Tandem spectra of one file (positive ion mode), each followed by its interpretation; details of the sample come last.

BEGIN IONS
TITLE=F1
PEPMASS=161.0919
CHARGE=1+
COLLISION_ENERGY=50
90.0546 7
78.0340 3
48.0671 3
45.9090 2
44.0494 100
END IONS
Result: Likely formula C6H12N2O3 ([M+H]+, ion C6H13N2O3+). Estimated probability 0.76. Retention 10.0 min.
Assigned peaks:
90.0546: C3H8NO2+
44.0494: C2H6N+
Candidates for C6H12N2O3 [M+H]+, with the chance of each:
0.34 Daminozide, CN(C)NC(=O)CCC(=O)O
0.66 something else

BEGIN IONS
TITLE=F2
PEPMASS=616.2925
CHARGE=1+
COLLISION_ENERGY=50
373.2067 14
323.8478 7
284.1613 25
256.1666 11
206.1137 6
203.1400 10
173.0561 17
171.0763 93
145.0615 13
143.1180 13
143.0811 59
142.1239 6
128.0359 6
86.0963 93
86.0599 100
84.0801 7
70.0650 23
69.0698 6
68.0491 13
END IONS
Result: Likely formula C25H41N7O11 ([M+H]+, ion C25H42N7O11+). Likely class: Carboxylic acids and derivatives. Estimated probability 0.96. Retention 9.8 min.
Assigned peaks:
284.1613: C14H18N7+
171.0763: C7H11N2O3+
145.0615: C5H9N2O3+
143.1180: C7H15N2O+
143.0811: C6H11N2O2+
86.0963: C5H12N+
86.0599: C4H8NO+
84.0801: C5H10N+
70.0650: C4H8N+
69.0698: C5H9+
68.0491: C4H6N+

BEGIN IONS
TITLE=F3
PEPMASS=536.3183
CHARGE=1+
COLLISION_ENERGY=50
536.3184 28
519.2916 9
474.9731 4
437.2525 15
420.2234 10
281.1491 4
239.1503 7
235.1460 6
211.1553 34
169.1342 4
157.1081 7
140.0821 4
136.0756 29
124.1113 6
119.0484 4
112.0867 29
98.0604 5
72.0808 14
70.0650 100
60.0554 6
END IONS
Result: Likely formula C25H41N7O6 ([M+H]+, ion C25H42N7O6+). Estimated probability 0.98. Retention 9.8 min.
Assigned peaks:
536.3184: C25H42N7O6+ precursor
519.2916: C25H39N6O6+
420.2234: C20H30N5O5+
281.1491: C14H21N2O4+
239.1503: C11H19N4O2+
211.1553: C10H19N4O+
169.1342: C9H17N2O+
157.1081: C6H13N4O+
140.0821: C6H10N3O+
136.0756: C8H10NO+
124.1113: C8H14N+
112.0867: C5H10N3+
98.0604: C5H8NO+
72.0808: C4H10N+
70.0650: C4H8N+

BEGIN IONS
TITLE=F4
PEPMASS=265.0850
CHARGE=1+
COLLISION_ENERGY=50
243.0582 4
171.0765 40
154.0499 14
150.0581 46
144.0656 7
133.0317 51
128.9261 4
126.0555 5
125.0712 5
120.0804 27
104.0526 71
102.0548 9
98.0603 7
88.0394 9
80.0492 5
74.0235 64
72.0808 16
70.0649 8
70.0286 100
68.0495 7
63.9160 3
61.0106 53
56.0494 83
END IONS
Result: Ion formula C9H17N2O5S+; adduct and structure open. Likely class: Peptidomimetics. Estimated probability 1.00. Retention 9.9 min.
Assigned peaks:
171.0765: C7H11N2O3+
154.0499: C7H8NO3+
150.0581: C5H12NO2S+
144.0656: C6H10NO3+
133.0317: C5H9O2S+
126.0555: C6H8NO2+
125.0712: C6H9N2O+
120.0804: C8H10N+
104.0526: C4H10NS+
102.0548: C4H8NO2+
98.0603: C5H8NO+
88.0394: C3H6NO2+
80.0492: C5H6N+
74.0235: C2H4NO2+
72.0808: C4H10N+
70.0649: C4H8N+
70.0286: C3H4NO+
68.0495: C4H6N+
61.0106: C2H5S+
56.0494: C3H6N+

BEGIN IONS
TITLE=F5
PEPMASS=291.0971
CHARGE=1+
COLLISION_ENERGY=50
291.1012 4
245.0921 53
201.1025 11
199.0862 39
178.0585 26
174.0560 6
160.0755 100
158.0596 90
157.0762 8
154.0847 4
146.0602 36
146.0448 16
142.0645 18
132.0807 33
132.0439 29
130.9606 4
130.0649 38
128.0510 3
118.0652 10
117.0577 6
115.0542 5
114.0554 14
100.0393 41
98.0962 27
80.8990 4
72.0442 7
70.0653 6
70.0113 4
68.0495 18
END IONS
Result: Likely formula C14H14N2O5 ([M+H]+, ion C14H15N2O5+). Likely class: Carboxylic acids and derivatives. Estimated probability 0.93. Retention 10.1 min.
Assigned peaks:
245.0921: C13H13N2O3+
201.1025: C12H13N2O+
199.0862: C12H11N2O+
160.0755: C10H10NO+
158.0596: C10H8NO+
157.0762: C10H9N2+
146.0602: C9H8NO+
146.0448: C5H8NO4+
142.0645: C10H8N+
132.0807: C9H10N+
132.0439: C8H6NO+
130.0649: C9H8N+
118.0652: C8H8N+
115.0542: C9H7+
114.0554: C5H8NO2+
100.0393: C4H6NO2+
72.0442: C3H6NO+
70.0653: C4H8N+
68.0495: C4H6N+

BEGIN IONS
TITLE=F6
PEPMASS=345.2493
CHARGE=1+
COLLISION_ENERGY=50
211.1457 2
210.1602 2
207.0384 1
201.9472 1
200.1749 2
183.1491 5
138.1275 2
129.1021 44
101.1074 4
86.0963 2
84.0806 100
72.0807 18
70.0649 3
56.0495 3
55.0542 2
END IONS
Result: Likely formula C16H32N4O4 ([M+H]+, ion C16H33N4O4+). Estimated probability 0.99. Retention 10.2 min.
Assigned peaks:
183.1491: C10H19N2O+
129.1021: C6H13N2O+
84.0806: C5H10N+
72.0807: C4H10N+
Candidates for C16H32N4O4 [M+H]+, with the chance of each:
0.30 Lys-Val-Val, CC(C)C(NC(=O)C(NC(=O)C(N)CCCCN)C(C)C)C(=O)O
0.04 Val-Lys-Val, CC(C)C(N)C(=O)NC(CCCCN)C(=O)NC(C(=O)O)C(C)C
0.66 something else

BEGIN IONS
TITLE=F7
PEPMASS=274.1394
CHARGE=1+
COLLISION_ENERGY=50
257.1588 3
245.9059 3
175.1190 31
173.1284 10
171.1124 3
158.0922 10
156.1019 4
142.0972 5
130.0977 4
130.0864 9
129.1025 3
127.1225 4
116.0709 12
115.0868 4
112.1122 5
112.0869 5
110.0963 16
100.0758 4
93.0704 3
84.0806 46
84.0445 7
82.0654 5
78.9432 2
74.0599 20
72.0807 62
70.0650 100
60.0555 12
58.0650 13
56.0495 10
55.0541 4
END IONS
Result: Likely formula C11H19N3O5 ([M+H]+, ion C11H20N3O5+). Estimated probability 0.97. Retention 9.9 min.
Assigned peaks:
173.1284: C8H17N2O2+
158.0922: C6H12N3O2+
142.0972: C6H12N3O+
130.0864: C6H12NO2+
116.0709: C5H10NO2+
112.1122: C7H14N+
112.0869: C5H10N3+
110.0963: C7H12N+
100.0758: C5H10NO+
84.0806: C5H10N+
84.0445: C4H6NO+
82.0654: C5H8N+
74.0599: C3H8NO+
72.0807: C4H10N+
70.0650: C4H8N+
58.0650: C3H8N+
56.0495: C3H6N+
55.0541: C4H7+

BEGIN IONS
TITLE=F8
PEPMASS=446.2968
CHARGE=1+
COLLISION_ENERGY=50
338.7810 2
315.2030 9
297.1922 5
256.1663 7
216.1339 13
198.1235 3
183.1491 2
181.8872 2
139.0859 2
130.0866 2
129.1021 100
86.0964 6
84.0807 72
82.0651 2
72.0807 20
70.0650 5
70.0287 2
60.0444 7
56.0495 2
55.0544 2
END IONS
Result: Likely formula C20H39N5O6 ([M+H]+, ion C20H40N5O6+). Estimated probability 0.99. Retention 10.0 min.
Assigned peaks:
315.2030: C14H27N4O4+
297.1922: C14H25N4O3+
216.1339: C9H18N3O3+
129.1021: C6H13N2O+
86.0964: C5H12N+
84.0807: C5H10N+
72.0807: C4H10N+
70.0650: C4H8N+
60.0444: C2H6NO+

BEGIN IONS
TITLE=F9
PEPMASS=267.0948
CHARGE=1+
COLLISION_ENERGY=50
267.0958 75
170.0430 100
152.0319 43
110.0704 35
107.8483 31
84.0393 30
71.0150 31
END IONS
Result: Likely formula C10H16N2O5 ([M+Na]+, ion C10H16N2NaO5+). Likely class: Carboxylic acids and derivatives. Estimated probability 0.95. Retention 10.3 min.
Assigned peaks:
267.0958: C10H16N2NaO5+ precursor
170.0430: C5H9NNaO4+
152.0319: C5H7NNaO3+

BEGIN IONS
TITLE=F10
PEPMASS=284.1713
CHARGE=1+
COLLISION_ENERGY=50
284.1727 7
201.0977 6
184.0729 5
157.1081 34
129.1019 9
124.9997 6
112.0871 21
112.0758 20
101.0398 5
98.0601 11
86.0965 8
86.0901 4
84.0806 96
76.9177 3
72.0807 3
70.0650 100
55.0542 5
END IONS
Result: Ion formula C12H22N5O3+; adduct and structure open. Likely class: Carboxylic acids and derivatives. Estimated probability 0.99. Retention 10.1 min.
Assigned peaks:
284.1727: C12H22N5O3+ precursor
201.0977: C7H13N4O3+
157.1081: C6H13N4O+
129.1019: C6H13N2O+
112.0871: C5H10N3+
112.0758: C6H10NO+
98.0601: C5H8NO+
86.0965: C5H12N+
84.0806: C5H10N+
70.0650: C4H8N+
55.0542: C4H7+

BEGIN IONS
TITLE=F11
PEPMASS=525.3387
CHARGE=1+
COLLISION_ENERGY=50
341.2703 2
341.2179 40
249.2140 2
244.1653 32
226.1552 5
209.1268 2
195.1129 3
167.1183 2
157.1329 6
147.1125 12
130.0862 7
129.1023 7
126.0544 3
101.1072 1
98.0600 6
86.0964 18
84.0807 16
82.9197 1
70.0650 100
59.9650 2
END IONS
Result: Likely formula C25H44N6O6 ([M+H]+, ion C25H45N6O6+). Likely class: Polypeptides. Estimated probability 1.00. Retention 10.3 min.
Assigned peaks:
341.2179: C16H29N4O4+
244.1653: C11H22N3O3+
226.1552: C11H20N3O2+
157.1329: C8H17N2O+
147.1125: C6H15N2O2+
130.0862: C6H12NO2+
129.1023: C6H13N2O+
98.0600: C5H8NO+
86.0964: C5H12N+
84.0807: C5H10N+
70.0650: C4H8N+
Candidates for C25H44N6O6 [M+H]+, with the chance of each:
0.15 CCC(C)C(NC(=O)C(C)N)C(=O)N1CCCC1C(=O)N1CCCC1C(=O)NC(CCCCN)C(=O)O (in silico)
0.09 CC(C)CC(NC(=O)C(C)N)C(=O)N1CCCC1C(=O)N1CCCC1C(=O)NC(CCCCN)C(=O)O (in silico)
0.76 something else

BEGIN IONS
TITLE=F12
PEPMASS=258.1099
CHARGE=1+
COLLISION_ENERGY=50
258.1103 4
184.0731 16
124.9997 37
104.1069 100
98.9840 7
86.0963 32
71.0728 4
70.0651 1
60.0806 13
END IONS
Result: Neutral formula C8H20NO6P ([M+H]+); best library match Glycero-3-phosphocholine, SMILES C[N+](C)(C)CCOP(=O)([O-])OCC(O)CO. Compound class: Lipids and lipid-like molecules > Glycerophospholipids. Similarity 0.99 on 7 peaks. Retention 10.0 min.
Assigned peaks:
258.1103: C8H21NO6P+ precursor
184.0731: C5H15NO4P+
124.9997: C2H6O4P+
104.1069: C5H14NO+
98.9840: H4O4P+
86.0963: C5H12N+
60.0806: C3H10N+

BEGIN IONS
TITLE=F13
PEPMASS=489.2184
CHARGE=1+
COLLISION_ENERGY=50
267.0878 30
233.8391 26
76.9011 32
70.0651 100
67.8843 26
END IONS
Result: Likely formula C10H16N2O5 ([2M+H]+, ion C20H33N4O10+). Likely class: Carboxylic acids and derivatives. This ion alone may not settle the call. Estimated probability 0.91. Retention 10.3 min.
Assigned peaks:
267.0878: C14H11N4O2+
70.0651: C4H8N+

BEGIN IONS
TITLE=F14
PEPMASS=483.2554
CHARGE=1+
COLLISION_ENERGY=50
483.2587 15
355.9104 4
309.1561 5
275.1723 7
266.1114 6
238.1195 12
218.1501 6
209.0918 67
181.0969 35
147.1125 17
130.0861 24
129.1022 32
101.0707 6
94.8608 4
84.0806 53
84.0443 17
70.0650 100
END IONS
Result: Likely formula C21H34N6O7 ([M+H]+, ion C21H35N6O7+). Likely class: Polypeptides. Estimated probability 0.96. Retention 9.9 min.
Assigned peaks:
483.2587: C21H35N6O7+ precursor
309.1561: C14H21N4O4+
238.1195: C13H18O4+•
218.1501: C9H20N3O3+
209.0918: C10H13N2O3+
181.0969: C9H13N2O2+
147.1125: C6H15N2O2+
130.0861: C6H12NO2+
129.1022: C6H13N2O+
101.0707: C4H9N2O+
84.0806: C5H10N+
84.0443: C4H6NO+
70.0650: C4H8N+
Candidates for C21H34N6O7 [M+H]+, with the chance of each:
0.21 CC(NC(=O)CNC(=O)C1CCCN1C(=O)C1CCC(=O)N1)C(=O)NC(CCCCN)C(=O)O (in silico)
0.79 something else

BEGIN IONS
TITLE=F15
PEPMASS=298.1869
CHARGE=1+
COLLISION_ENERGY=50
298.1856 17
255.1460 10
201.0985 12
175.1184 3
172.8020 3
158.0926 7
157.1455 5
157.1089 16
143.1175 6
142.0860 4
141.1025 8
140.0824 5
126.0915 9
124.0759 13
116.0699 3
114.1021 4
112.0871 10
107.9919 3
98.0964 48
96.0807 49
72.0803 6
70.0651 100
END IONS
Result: Ion formula C13H24N5O3+; adduct and structure open. Likely class: Carboxylic acids and derivatives. Estimated probability 0.97. Retention 9.9 min.
Assigned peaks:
298.1856: C13H24N5O3+ precursor
201.0985: C7H13N4O3+
158.0926: C6H12N3O2+
157.1455: C7H17N4+
157.1089: C6H13N4O+
143.1175: C7H15N2O+
142.0860: C7H12NO2+
141.1025: C7H13N2O+
140.0824: C6H10N3O+
126.0915: C7H12NO+
124.0759: C7H10NO+
114.1021: C5H12N3+
112.0871: C5H10N3+
98.0964: C6H12N+
96.0807: C6H10N+
72.0803: C4H10N+
70.0651: C4H8N+

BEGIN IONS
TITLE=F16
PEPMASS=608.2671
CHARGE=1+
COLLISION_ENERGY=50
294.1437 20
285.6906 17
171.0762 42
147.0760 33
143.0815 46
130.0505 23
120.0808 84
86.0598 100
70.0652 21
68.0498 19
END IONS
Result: Ion formula C26H38N7O10+; adduct and structure open. Estimated probability 0.96. Retention 10.3 min.
Assigned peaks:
294.1437: C14H20N3O4+
171.0762: C7H11N2O3+
147.0760: C5H11N2O3+
143.0815: C6H11N2O2+
130.0505: C5H8NO3+
120.0808: C8H10N+
86.0598: C4H8NO+
70.0652: C4H8N+
68.0498: C4H6N+

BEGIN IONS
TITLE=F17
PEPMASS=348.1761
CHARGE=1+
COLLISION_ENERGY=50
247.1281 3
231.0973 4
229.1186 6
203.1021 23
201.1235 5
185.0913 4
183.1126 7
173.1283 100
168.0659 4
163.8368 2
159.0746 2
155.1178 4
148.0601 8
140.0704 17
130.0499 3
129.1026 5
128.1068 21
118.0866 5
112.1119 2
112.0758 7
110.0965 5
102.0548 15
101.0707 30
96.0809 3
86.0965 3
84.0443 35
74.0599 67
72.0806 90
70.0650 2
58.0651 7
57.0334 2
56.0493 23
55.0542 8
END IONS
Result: Likely formula C14H25N3O7 ([M+H]+, ion C14H26N3O7+). Estimated probability 1.00. Retention 9.9 min.
Assigned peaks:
229.1186: C10H17N2O4+
203.1021: C8H15N2O4+
201.1235: C9H17N2O3+
185.0913: C8H13N2O3+
183.1126: C9H15N2O2+
173.1283: C8H17N2O2+
148.0601: C5H10NO4+
140.0704: C7H10NO2+
129.1026: C6H13N2O+
128.1068: C7H14NO+
118.0866: C5H12NO2+
112.0758: C6H10NO+
110.0965: C7H12N+
102.0548: C4H8NO2+
101.0707: C4H9N2O+
84.0443: C4H6NO+
74.0599: C3H8NO+
72.0806: C4H10N+
58.0651: C3H8N+
56.0493: C3H6N+
55.0542: C4H7+
Candidates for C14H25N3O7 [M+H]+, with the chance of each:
0.43 Thr-Val-Glu, CC(C)C(NC(=O)C(N)C(C)O)C(=O)NC(CCC(=O)O)C(=O)O
0.57 something else

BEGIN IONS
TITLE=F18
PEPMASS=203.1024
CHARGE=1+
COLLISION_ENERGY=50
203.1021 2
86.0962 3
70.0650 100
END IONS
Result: Ion formula C8H15N2O4+; adduct and structure open. Likely class: Carboxylic acids and derivatives. Estimated probability 0.98. Retention 10.2 min.
Assigned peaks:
203.1021: C8H15N2O4+ precursor
70.0650: C4H8N+

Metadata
Sample origin: Escherichia coli
MS platform: Thermo Orbitrap Exploris 240
Material: culture supernatant
Strain: clinical isolate
Time: 0 h
Treatment: untreated growth control
Dataset: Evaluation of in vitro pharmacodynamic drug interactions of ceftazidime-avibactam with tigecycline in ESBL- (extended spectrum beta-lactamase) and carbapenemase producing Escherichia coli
